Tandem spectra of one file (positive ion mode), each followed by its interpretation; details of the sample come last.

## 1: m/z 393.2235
#1 216.123[100] C10H18NO4+
#2 309.181[95] C16H25N2O4+ loss of CH8O4
#3 150.090[72] C9H12NO+
#4 232.118[32] C10H18NO5+
#5 198.111[30] C10H16NO3+
#6 230.140[23]
#7 339.192[22] C17H27N2O5+ loss of 3 H2O
#8 310.183[21]
#9 357.204[20] C17H29N2O6+ loss of 2 H2O
#10 182.116[19] C10H16NO2+
#11 210.111[17] C11H16NO3+
#12 180.102[13] C10H14NO2+
#13 375.215[11] C17H31N2O7+ loss of H2O
#14 263.175[11] C15H23N2O2+
#15 217.128[9]
#16 212.127[9] C11H18NO3+
#17 151.092[8]
#18 231.172[8] C16H23O+
#19 128.106[7] C7H14NO+
#20 258.133[7] C12H20NO5+
#21 355.185[7]
#22 311.193[7] C16H27N2O4+ loss of CH6O4
#23 307.167[7] C16H23N2O4+ loss of CH10O4
#24 164.107[7] C10H14NO+
#25 84.081[6] C5H10N+
#26 154.085[6] C8H12NO2+
#27 136.076[5] C8H10NO+
#28 241.155[5] C12H21N2O3+
#29 114.090[5] C6H12NO+
#30 200.124[4]
#31 126.089[4] C7H12NO+
#32 276.147[4]
#33 240.124[4]
#34 168.100[4] C9H14NO2+
#35 233.120[4]
#36 85.027[4]
Interpretation: Likely formula C17H32N2O8 ([M+H]+, ion C17H33N2O8+). Likely class: Carboxylic acids and derivatives. Estimated probability 0.96. RT = 86 s

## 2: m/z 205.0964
#1 120.079[100] C8H10N+ loss of C3H3NO2
#2 103.054[32] C8H7+
#3 91.054[21] C7H7+
#4 132.079[18] C9H10N+ loss of C2H3NO2
#5 114.040[12]
#6 131.050[9] C9H7O+ loss of C2H6N2O
#7 157.076[9] C10H9N2+ loss of CH4O2
#8 130.064[8] C9H8N+ loss of C2H5NO2
#9 148.073[8] C9H10NO+ loss of C2H3NO
#10 121.084[8]
#11 147.079[6] C10H11O+ loss of CH2N2O
#12 85.037[5] C3H5N2O+
#13 105.071[5]
#14 115.057[5]
#15 93.070[5] C7H9+
#16 160.072[4]
#17 104.057[4]
#18 156.063[4]
#19 105.043[3]
Interpretation: Likely formula C11H12N2O2 ([M+H]+, ion C11H13N2O2+). Likely class: Carboxylic acids and derivatives. Estimated probability 0.98. RT = 86 s.
Ranked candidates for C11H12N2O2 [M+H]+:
- O=C1CNC(=O)C(Cc2ccccc2)N1, p=0.30
- 2-(aminomethyl)-4-benzyl-4H-1,3-oxazol-5-one, NCC1=NC(Cc2ccccc2)C(=O)O1, p=0.07
- NC1=NC(Cc2ccccc2)C(=O)OC1 (in silico), p=0.04
- not listed, p=0.59

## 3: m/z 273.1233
#1 130.064[100] C9H8N+
#2 273.122[88] C15H17N2O3+ (precursor)
#3 120.067[58]
#4 188.070[56] C11H10NO2+ loss of C4H7NO
#5 93.057[43]
#6 146.060[39] C9H8NO+
#7 227.117[27] C14H15N2O+ loss of CH2O2
#8 166.071[19]
#9 186.089[19] C12H12NO+ loss of C3H5NO2
#10 156.081[19] C11H10N+
#11 215.082[17] C12H11N2O2+ loss of C3H6O
#12 131.066[15]
#13 121.077[15] C7H9N2+
#14 148.062[15]
#15 184.079[13]
#16 169.076[12] C11H9N2+
#17 170.060[12] C11H8NO+
#18 118.063[11] C8H8N+
#19 144.079[10] C10H10N+
#20 123.042[9] C7H7O2+
#21 159.091[8] C10H11N2+
#22 109.076[8] C6H9N2+
#23 125.049[7]
#24 94.060[7]
#25 167.076[6]
#26 228.121[6]
#27 132.074[6]
#28 168.082[5]
#29 189.074[5]
#30 187.090[5]
#31 111.042[5] C6H7O2+
#32 147.054[5] C8H7N2O+
#33 161.070[5] C9H9N2O+
#34 174.082[5]
#35 212.099[5]
#36 84.082[5] C5H10N+
Interpretation: Likely formula C15H16N2O3 ([M+H]+, ion C15H17N2O3+). Estimated probability 0.90. RT = 99 s.
Ranked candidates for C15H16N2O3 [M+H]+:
- C=C(C)C(=O)NC(Cc1c[nH]c2ccccc12)C(=O)O, p=0.15
- O=C(NC(Cc1c[nH]c2ccccc12)C(=O)O)C1CC1, p=0.14
- 2-(but-3-enoylamino)-3-(1H-indol-3-yl)propanoic acid, C=CCC(=O)NC(Cc1c[nH]c2ccccc12)C(=O)O, p=0.09
- not listed, p=0.62

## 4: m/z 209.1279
#1 163.122[100] C10H15N2+ loss of CH2O2
#2 209.129[96] C11H17N2O2+ (precursor)
#3 93.056[55]
#4 108.069[32]
#5 109.075[27] C6H9N2+
#6 147.090[21] C9H11N2+ loss of C2H6O2
#7 120.066[17]
#8 148.096[16]
#9 125.048[13]
#10 121.073[12]
#11 135.056[10] C7H7N2O+ loss of C4H10O
#12 149.104[10]
#13 133.075[9] C8H9N2+ loss of C3H8O2
#14 164.125[8]
#15 94.069[6]
#16 173.107[6] C11H13N2+ loss of 2 H2O
#17 123.043[6] C7H7O2+ loss of C4H10N2
#18 107.060[5] C6H7N2+
#19 122.086[5]
#20 148.063[5]
#21 80.048[4] C5H6N+
#22 108.046[4]
#23 152.069[4] C8H10NO2+ loss of C3H7N
#24 126.054[4]
Interpretation: Composition C11H17N2O2+; not identified further. Likely class: Carboxylic acids and derivatives. Estimated probability 0.99. RT = 107 s

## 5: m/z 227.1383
#1 137.106[100] C8H13N2+ loss of C3H6O3
#2 149.106[76] C9H13N2+ loss of C2H6O3
#3 191.117[58] C11H15N2O+ loss of 2 H2O
#4 163.122[53] C10H15N2+ loss of CH2O2 + H2O
#5 136.099[36]
#6 161.107[26] C10H13N2+ loss of CH6O3
#7 227.137[21] C11H19N2O3+ (precursor)
#8 148.099[17]
#9 135.091[16] C8H11N2+ loss of C3H8O3
#10 209.127[13] C11H17N2O2+ loss of H2O
#11 122.084[12]
#12 121.075[12] C7H9N2+
#13 138.111[10]
#14 150.111[10]
#15 165.101[9] C9H13N2O+ loss of C2H6O2
#16 173.105[9] C11H13N2+ loss of 3 H2O
#17 134.083[9]
#18 179.118[9] C10H15N2O+ loss of CH4O2
#19 162.110[7]
#20 164.126[7]
#21 147.092[7] C9H11N2+ loss of C2H8O3
#22 158.091[6]
#23 126.055[6] C6H8NO2+
#24 124.100[6]
#25 153.102[6] C8H13N2O+ loss of C3H6O2
#26 133.076[5] C8H9N2+ loss of C3H10O3
#27 168.084[5]
#28 123.088[4]
#29 80.050[4]
#30 146.083[4]
#31 145.075[4]
#32 166.107[3]
#33 163.086[3]
#34 109.075[3]
#35 197.012[3]
#36 143.069[3]
Interpretation: Likely formula C11H18N2O3 ([M+H]+, ion C11H19N2O3+). Estimated probability 1.00. RT = 109 s

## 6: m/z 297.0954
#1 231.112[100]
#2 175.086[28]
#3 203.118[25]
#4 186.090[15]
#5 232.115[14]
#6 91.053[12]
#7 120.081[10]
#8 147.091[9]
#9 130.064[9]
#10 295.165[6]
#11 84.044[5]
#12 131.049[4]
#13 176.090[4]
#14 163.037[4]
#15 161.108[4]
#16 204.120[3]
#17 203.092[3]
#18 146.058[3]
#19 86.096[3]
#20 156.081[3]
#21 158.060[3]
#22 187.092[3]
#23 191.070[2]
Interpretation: No confident match or formula. RT = 114 s

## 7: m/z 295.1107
#1 231.112[100] C13H15N2O2+ loss of CH4OS
#2 175.086[37] C10H11N2O+
#3 203.116[21] C12H15N2O+ loss of C2H4O2S
#4 91.053[16] C7H7+
#5 186.090[12] C12H12NO+
#6 232.116[11]
#7 147.092[9] C9H11N2+
#8 130.064[9] C9H8N+
#9 120.080[6] C8H10N+
#10 146.059[5] C9H8NO+
#11 203.081[5] C11H11N2O2+ loss of C3H8OS
#12 131.048[4] C9H7O+
#13 257.094[4] C11H17N2O3S+ loss of C3H2
#14 204.125[4]
#15 158.097[3]
#16 215.082[3]
#17 293.151[3]
#18 158.059[3]
#19 163.036[3]
#20 133.076[3]
#21 229.097[3]
#22 187.095[3]
#23 176.091[3]
#24 179.084[3]
#25 156.082[2]
#26 233.118[2]
#27 119.072[2]
#28 103.052[2]
#29 235.143[2]
Interpretation: Likely formula C14H18N2O3S ([M+H]+, ion C14H19N2O3S+). Estimated probability 0.97. RT = 117 s

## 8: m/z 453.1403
#1 217.048[100] C12H9O4+
#2 123.043[56] C7H7O2+
#3 369.096[28] C20H17O7+ loss of CH8O4
#4 195.088[26]
#5 163.038[26] C9H7O3+
#6 147.045[22]
#7 247.060[18] C13H11O5+
#8 205.049[18] C11H9O4+
#9 283.079[17] C13H15O7+
#10 165.054[16] C9H9O3+
#11 139.039[14] C7H7O3+
#12 207.068[13]
#13 305.063[13] C15H13O7+
#14 151.040[13] C8H7O3+
#15 218.053[12]
#16 219.066[11] C12H11O4+
#17 229.049[11] C13H9O4+
#18 175.040[10] C10H7O3+
#19 231.067[8] C13H11O4+
#20 257.060[8]
#21 249.069[8]
#22 327.091[7] C11H19O11+
#23 267.084[7] C13H15O6+
#24 189.057[7]
#25 381.097[7] C21H17O7+ loss of H8O4
#26 235.061[6] C12H11O5+
#27 124.046[6]
#28 275.074[6] C11H15O8+
#29 265.065[6]
#30 201.053[6] C12H9O3+
#31 280.122[6]
#32 451.225[6]
#33 191.034[6] C10H7O4+
#34 284.085[6]
#35 303.087[5] C16H15O6+
#36 196.087[5]
Interpretation: Likely formula C21H24O11 ([M+H]+, ion C21H25O11+). Estimated probability 0.98. RT = 129 s.
Ranked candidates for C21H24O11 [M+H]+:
- Catechin 6-C-glucoside, OCC1OC(c2c(O)cc3c(c2O)CC(O)C(c2ccc(O)c(O)c2)O3)C(O)C(O)C1O, p=0.13
- not listed, p=0.87

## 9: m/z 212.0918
#1 136.075[100] C8H10NO+ loss of C2H4O3
#2 166.086[88] C9H12NO2+ loss of CH2O2
#3 108.044[29] C6H6NO+
#4 148.075[25] C9H10NO+ loss of CH2O2 + H2O
#5 80.050[15] C5H6N+
#6 118.066[12] C8H8N+ loss of C2H6O4
#7 87.043[12] C4H7O2+
#8 120.080[12] C8H10N+ loss of C2H4O4
#9 164.072[10] C9H10NO2+ loss of CH4O2
#10 137.078[8]
#11 149.082[7]
#12 167.088[7]
#13 132.081[5] C9H10N+ loss of CH4O4
#14 108.079[5] C7H10N+
#15 138.089[4] C8H12NO+ loss of C2H2O3
#16 109.048[3]
#17 106.066[3]
#18 81.051[2]
#19 93.071[2]
#20 119.074[2]
#21 110.059[2]
Interpretation: Likely formula C10H13NO4 ([M+H]+, ion C10H14NO4+). Estimated probability 0.96. RT = 148 s.
Ranked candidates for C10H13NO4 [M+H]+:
- 4-[2-formyl-5-(hydroxymethyl)pyrrol-1-yl]butanoic acid, O=Cc1ccc(CO)n1CCCC(=O)O, p=0.33
- 2-[2-formyl-5-(hydroxymethyl)pyrrol-1-yl]butanoic acid, CCC(C(=O)O)n1c(C=O)ccc1CO, p=0.04
- not listed, p=0.63

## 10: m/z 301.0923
#1 151.039[100] C8H7O3+
#2 139.040[45]
#3 181.049[40] C9H9O4+
#4 195.094[38]
#5 205.049[37] C11H9O4+ loss of C2H8O4
#6 163.039[36] C9H7O3+
#7 144.102[28]
#8 177.057[28]
#9 201.055[27] C12H9O3+
#10 285.122[25]
#11 135.045[25] C8H7O2+
#12 217.049[20] C12H9O4+ loss of CH8O4
#13 149.060[16] C9H9O2+
#14 123.043[13] C7H7O2+
#15 165.054[13] C9H9O3+
#16 109.029[11] C6H5O2+
#17 200.070[10]
#18 191.071[10] C11H11O3+
#19 121.064[9] C8H9O+
#20 143.117[8]
#21 175.040[8] C10H7O3+
#22 167.095[8]
#23 247.057[8] C13H11O5+ loss of 3 H2O
#24 299.147[8]
#25 207.094[7]
#26 235.061[7] C12H11O5+ loss of CH6O3
#27 86.097[7]
#28 189.049[7]
#29 152.038[6]
#30 132.102[6]
#31 241.100[6]
#32 229.047[6] C13H9O4+ loss of H8O4
#33 160.072[5]
#34 188.073[5]
#35 212.108[5]
#36 175.124[5]
Interpretation: Likely formula C13H16O8 ([M+H]+, ion C13H17O8+). Estimated probability 0.91. RT = 161 s

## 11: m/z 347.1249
#1 211.087[100] C13H11N2O+
#2 301.120[84]
#3 311.103[79] C17H15N2O4+ loss of 2 H2O
#4 293.091[58] C17H13N2O3+ loss of 3 H2O
#5 329.114[52] C17H17N2O5+ loss of H2O
#6 239.084[47]
#7 283.108[46] C16H15N2O3+ loss of CH2O2 + H2O
#8 193.076[25] C13H9N2+
#9 195.091[23] C13H11N2+
#10 221.071[21] C14H9N2O+
#11 265.098[18] C16H13N2O2+ loss of CH6O4
#12 347.122[18] C17H19N2O6+ (precursor)
#13 345.183[18]
#14 235.089[17]
#15 247.088[15] C9H15N2O6+
#16 219.092[14] C15H11N2+
#17 212.094[14]
#18 206.085[13]
#19 275.081[12] C17H11N2O2+ loss of H8O4
#20 223.088[12] C14H11N2O+
#21 127.040[12]
#22 237.103[12] C15H13N2O+
#23 330.117[11]
#24 197.074[11] C5H13N2O6+
#25 302.117[10]
#26 194.081[10]
#27 222.076[10]
#28 187.107[9]
#29 130.066[9] C9H8N+
#30 174.126[9] C12H16N+
#31 312.107[8]
#32 205.080[8] C7H13N2O5+
#33 210.074[8] C10H12NO4+
#34 266.101[8]
#35 209.102[7]
#36 248.094[7]
Interpretation: Likely formula C17H18N2O6 ([M+H]+, ion C17H19N2O6+). Estimated probability 0.98. RT = 165 s.
Ranked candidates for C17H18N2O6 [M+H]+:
- O=C(O)c1cc2c([nH]c3ccccc32)c(C(O)CC(O)C(O)CO)n1 (in silico), p=0.14
- not listed, p=0.86

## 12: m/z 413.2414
#1 157.096[100] C7H13N2O2+
#2 229.155[52] C11H21N2O3+
#3 185.092[27] C8H13N2O3+
#4 326.208[26] C16H28N3O4+ loss of C3H5NO2
#5 127.039[14] C6H7O3+
#6 185.165[10] C10H21N2O+
#7 221.104[10]
#8 230.159[10]
#9 70.065[10] C4H8N+
#10 145.052[9]
#11 175.125[8]
#12 158.095[6] C11H12N+
#13 249.102[6]
#14 262.074[5]
#15 151.035[5] C3H7N2O5+
#16 123.046[5]
#17 163.123[5] C10H15N2+
#18 186.098[5]
#19 282.147[5] C18H20NO2+
#20 389.257[5]
#21 116.071[4] C5H10NO2+
#22 120.079[4] C8H10N+
#23 186.122[4] C8H16N3O2+
#24 136.075[4] C8H10NO+
#25 280.116[4] C14H18NO5+
#26 411.220[4]
#27 217.052[4]
#28 154.083[4]
#29 251.100[4]
#30 110.071[4]
#31 191.029[4]
#32 193.102[4]
#33 183.157[4]
#34 193.133[4]
Interpretation: Likely formula C19H32N4O6 ([M+H]+, ion C19H33N4O6+). Likely class: Polypeptides. Estimated probability 0.96. RT = 167 s.
Ranked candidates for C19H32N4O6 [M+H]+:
- CCC(C)C(NC(=O)C1CCCN1C(=O)C1CCCN1C(=O)C(N)CO)C(=O)O (in silico), p=0.07
- CC(C)CC(NC(=O)C1CCCN1C(=O)C1CCCN1C(=O)C(N)CO)C(=O)O (in silico), p=0.06
- not listed, p=0.87

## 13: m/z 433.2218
#1 286.152[100]
#2 433.221[87] C20H29N6O5+ (precursor)
#3 209.093[26]
#4 120.080[19] C8H10N+
#5 166.087[18] C9H12NO2+
#6 287.155[14]
#7 268.141[13]
#8 181.097[11] C9H13N2O2+
#9 251.114[10]
#10 305.161[9] C15H21N4O3+
#11 112.086[9] C5H10N3+
#12 115.086[8] C5H11N2O+
#13 240.147[8]
#14 269.127[8] C16H17N2O2+
#15 227.103[6]
#16 129.065[6] C5H9N2O2+
#17 223.120[4]
#18 226.118[3]
#19 154.061[3]
#20 210.096[3]
#21 140.081[3]
#22 206.092[3]
#23 84.044[3]
#24 374.172[3]
#25 252.099[3]
#26 116.071[3]
#27 113.071[2]
#28 306.162[2]
#29 208.109[2]
#30 95.060[2]
Interpretation: Likely formula C20H28N6O5 ([M+H]+, ion C20H29N6O5+). Likely class: Polypeptides. Estimated probability 0.98. RT = 171 s.
Ranked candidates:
- N=C(N)NCCCC(NC(=O)C1CCC(=O)N1)C(=O)NC(Cc1ccccc1)C(=O)O as [M+H]+ (in silico), p=0.14
- Glu-Arg-Phe, NC(N)=NCCCC(NC(=O)C(N)CCC(=O)O)C(=O)NC(Cc1ccccc1)C(=O)O as [M+H-H2O]+, p=0.04
- not listed, p=0.82

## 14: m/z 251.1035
#1 161.070[100] C9H9N2O+ loss of C3H6O3
#2 173.071[86] C10H9N2O+ loss of C2H6O3
#3 187.087[84] C11H11N2O+ loss of CH2O2 + H2O
#4 215.082[77] C12H11N2O2+ loss of 2 H2O
#5 160.063[49]
#6 185.072[43] C11H9N2O+ loss of CH6O3
#7 159.055[43] C9H7N2O+ loss of C3H8O3
#8 233.091[23] C12H13N2O3+ loss of H2O
#9 189.066[21] C10H9N2O2+ loss of C2H6O2
#10 159.094[20]
#11 132.046[19] C8H6NO+
#12 174.076[17]
#13 197.072[17] C12H9N2O+ loss of 3 H2O
#14 145.075[16] C9H9N2+
#15 251.103[15] C12H15N2O4+ (precursor)
#16 132.067[15]
#17 203.082[14] C11H11N2O2+ loss of CH4O2
#18 186.077[11]
#19 188.090[10]
#20 133.074[10] C8H9N2+
#21 157.077[10] C10H9N2+ loss of C2H6O4
#22 162.076[9]
#23 131.059[8] C8H7N2+
#24 156.069[8]
#25 216.087[7]
#26 144.066[6] C6H10NO3+
#27 143.062[6]
#28 158.082[6]
#29 169.077[6]
#30 120.082[6] C8H10N+
#31 147.094[6]
#32 135.090[5] C8H11N2+
#33 146.058[5] C9H8NO+
#34 148.061[5] C5H10NO4+
#35 118.057[5]
#36 184.063[5]
Interpretation: Likely formula C12H14N2O4 ([M+H]+, ion C12H15N2O4+). Estimated probability 0.97. RT = 174 s.
Ranked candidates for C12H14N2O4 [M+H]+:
- 2-(furan-2-yl)-5-(2S,3S,4-trihydroxybutyl)pyrazine, OCC(O)C(O)Cc1cnc(-c2ccco2)cn1, p=0.19
- OCC(O)C(O)C(O)c1cnc2ccccc2n1, p=0.12
- 2-(furan-2-yl)-6-(2S,3S,4-trihydroxybutyl)pyrazine, OCC(O)C(O)Cc1cncc(-c2ccco2)n1, p=0.09
- not listed, p=0.60

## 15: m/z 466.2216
#1 216.123[100] C10H18NO4+
#2 382.177[73] C21H24N3O4+ loss of CH8O4
#3 150.091[46] C9H12NO+
#4 430.200[43] C22H28N3O6+ loss of 2 H2O
#5 188.070[30] C11H10NO2+
#6 383.182[23]
#7 180.101[22] C10H14NO2+
#8 412.189[22] C20H30NO8+ loss of C2H2N2
#9 198.110[22] C10H16NO3+
#10 205.098[19]
#11 283.109[16] C9H19N2O8+
#12 130.064[14] C9H8N+
#13 182.118[14] C10H16NO2+
#14 217.123[14] C14H17O2+
#15 304.166[13]
#16 225.122[12] C11H17N2O3+
#17 431.205[10]
#18 120.080[9] C8H10N+
#19 127.040[8] C6H7O3+
#20 219.114[8]
#21 331.134[8] C15H23O8+
#22 216.085[7] C9H14NO5+
#23 234.137[7]
#24 448.210[7] C22H30N3O7+ loss of H2O
#25 189.074[7]
#26 258.114[7] C15H16NO3+
#27 128.144[6] C8H18N+
#28 413.192[6]
#29 384.189[6] C21H26N3O4+ loss of CH6O4
#30 129.103[6] C6H13N2O+
#31 464.213[6]
#32 243.136[6] C16H19O2+
#33 86.097[6] C5H12N+
#34 154.084[6] C8H12NO2+
#35 145.050[6] C6H9O4+
#36 336.167[6]
Interpretation: Likely formula C22H31N3O8 ([M+H]+, ion C22H32N3O8+). Likely class: Carboxylic acids and derivatives. Estimated probability 0.96. RT = 176 s.
Ranked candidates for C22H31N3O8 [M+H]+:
- CC(C)C(NCC(=O)C(O)C(O)C(O)CO)C(=O)NC(Cc1c[nH]c2ccccc12)C(=O)O (in silico), p=0.12
- CC(C)C(NCC1(O)OC(CO)C(O)C1O)C(=O)NC(Cc1c[nH]c2ccccc12)C(=O)O (in silico), p=0.07
- not listed, p=0.81

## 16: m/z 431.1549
#1 431.155[100] C17H28NaO11+ (precursor)
#2 369.154[25] C16H26NaO8+ loss of CH2O3
#3 371.136[13] C17H23O9+ loss of H5NaO2
#4 287.110[9]
#5 127.038[6] C6H7O3+
#6 370.158[5]
#7 145.050[4] C6H9O4+
#8 413.144[3] C17H26NaO10+ loss of H2O
#9 103.039[3] C4H7O3+
#10 372.136[3]
#11 289.123[3] C11H22NaO7+
#12 321.086[2]
#13 286.153[2]
#14 136.075[2]
#15 329.124[2] C15H21O8+
#16 288.112[2]
#17 329.086[2]
#18 265.072[1]
#19 373.153[1]
#20 128.039[1]
#21 415.166[1]
#22 123.044[1] C7H7O2+
#23 271.063[1] C8H15O10+
#24 307.104[1] C12H19O9+
#25 146.053[1]
#26 303.073[1]
#27 99.045[1]
#28 120.080[1]
#29 202.069[1]
#30 323.106[1]
#31 85.029[1]
#32 247.062[1]
#33 363.095[1]
#34 229.051[1]
#35 193.049[1]
#36 151.038[1]
Interpretation: Likely formula C17H28O11 ([M+Na]+, ion C17H28NaO11+). Estimated probability 0.93. RT = 178 s

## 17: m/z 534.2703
#1 534.271[100]
#2 387.201[57]
#3 305.163[14]
#4 388.203[13]
#5 213.087[8]
#6 185.091[8] C8H13N2O3+
#7 120.080[7] C8H10N+
#8 352.165[6] C20H22N3O3+
#9 112.086[5] C5H10N3+
#10 140.071[5] C7H10NO2+
#11 306.165[5]
#12 241.129[4]
#13 158.093[4]
#14 369.189[4]
#15 115.087[4] C5H11N2O+
#16 195.078[4] C14H11O+
#17 475.224[4] C22H31N6O6+ loss of C2H5NO
#18 263.140[4]
#19 166.087[3] C9H12NO2+
#20 175.121[3] C11H15N2+
#21 343.175[3]
#22 334.153[3] C15H20N5O4+
#23 167.083[2]
#24 116.071[2]
#25 341.195[2]
#26 327.166[2]
#27 308.139[2]
#28 353.167[2]
#29 370.180[2]
#30 262.154[2]
#31 113.070[2]
#32 136.078[2]
#33 476.222[2]
#34 490.244[1]
#35 492.251[1]
#36 345.177[1]
Interpretation: Likely formula C24H35N7O7 ([M+H]+, ion C24H36N7O7+). Estimated probability 0.91. RT = 181 s.
Ranked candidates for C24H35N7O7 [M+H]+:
- CC(O)C(NC(=O)C1CCC(=O)N1)C(=O)NC(CCCNC(=N)N)C(=O)NC(Cc1ccccc1)C(=O)O (in silico), p=0.17
- not listed, p=0.83

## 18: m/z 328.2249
#1 229.156[100]
#2 136.076[54] C8H10NO+
#3 183.113[16] C9H15N2O2+
#4 120.082[13] C8H10N+
#5 156.176[12] C10H22N+
#6 230.159[12]
#7 70.066[10] C4H8N+
#8 146.060[10] C9H8NO+
#9 116.072[10]
#10 91.055[9] C7H7+
#11 110.069[8] C5H8N3+
#12 197.103[7]
#13 310.157[6]
#14 161.109[6]
#15 326.203[6]
#16 137.081[5]
#17 169.128[5]
#18 175.086[5] C10H11N2O+
#19 144.074[5] C5H10N3O2+
#20 138.054[5] C7H8NO2+
#21 126.054[5] C6H8NO2+
#22 119.046[5] C3H7N2O3+
#23 183.150[5] C10H19N2O+
#24 213.133[5]
#25 177.104[5]
#26 307.187[5]
#27 123.043[5] C7H7O2+
#28 178.126[5]
#29 149.064[5]
#30 151.097[5] C6H15O4+
#31 166.091[5]
#32 96.042[5]
Interpretation: Likely formula C16H29N3O4 ([M+H]+, ion C16H30N3O4+). Estimated probability 0.93. RT = 181 s.
Ranked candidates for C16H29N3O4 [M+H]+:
- Diprotin B, CC(C)CC(NC(=O)C1CCCN1C(=O)C(N)C(C)C)C(=O)O, p=0.31
- CCC(C)C(NC(=O)C1CCCN1C(=O)C(N)C(C)C)C(=O)O, p=0.10
- not listed, p=0.59

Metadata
Source given for the study: food metagenome
Instrument: maXis
Material: Chocolate_syrup_thin_type
Method: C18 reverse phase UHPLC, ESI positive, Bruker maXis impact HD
Setting: solid material, frozen
Food category: food_source_plant
Extract: ethanol-water (19:1)
Dataset: GFOP - Food - Beverage - Data set 1
Tags: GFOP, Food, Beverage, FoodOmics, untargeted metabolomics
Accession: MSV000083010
